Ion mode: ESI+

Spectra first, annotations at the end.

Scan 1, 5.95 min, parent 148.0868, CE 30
* 148.0869  100 = precursor
* 123.9643  5
* 121.0759  4 = C7H9N2+
* 72.0807  5
* 44.0494  6 = C2H6N+
Scan 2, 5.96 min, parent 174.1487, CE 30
* 174.1488  100 = precursor
* 156.1384  13 = C9H18NO+
* 133.0635  11
* 132.0808  5
* 130.1227  8 = C7H16NO+
* 116.1070  7 = C6H14NO+
* 104.0528  5
* 98.0964  23 = C6H12N+
* 92.0369  10
* 59.0492  9 = C3H7O+
Scan 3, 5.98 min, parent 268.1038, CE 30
* 268.1040  36 = precursor
* 229.1299  3
* 136.0618  100 = C5H6N5+

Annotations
1 (148.0868): Likely formula C8H9N3 ([M+H]+, ion C8H10N3+). Estimated probability 0.91.
Candidates for C8H9N3 [M+H]+, with the chance of each: 1,4-dihydroquinazolin-8-amine, Nc1cccc2c1NC=NC2: 0.10 | 8-methyl-2,3-dihydropyrido[3,4-b]pyrazine, Cc1cncc2c1=NCCN=2: 0.05 | 8-methylimidazo[1,2-a]pyridin-3-amine, Cc1cccn2c(N)cnc12: 0.04 | not listed: 0.81
2 (174.1487): Composition C9H20NO2+; not identified further. Estimated probability 1.00.
Candidates for C9H21NO3 [M+H-H2O]+, with the chance of each: Triisopropanolamine, CC(O)CN(CC(C)O)CC(C)O: 0.30 | not listed: 0.70
3 (268.1038): Composition C10H14N5O4+; not identified further. Estimated probability 0.95.
Candidates for C10H13N5O4 [M+H]+, with the chance of each: 2-(hydroxymethyl)-5-(2-imino-1H-purin-9-yl)oxolane-3,4-diol, N=c1nc2c(c[nH]1)ncn2C1OC(CO)C(O)C1O: 0.17 | 2-(6-aminopurin-9-yl)-5-methoxyoxolane-3,4-diol, COC1OC(n2cnc3c(N)ncnc32)C(O)C1O: 0.10 | Adenosine, Nc1ncnc2c1ncn2C1OC(CO)C(O)C1O: 0.08 | not listed: 0.65
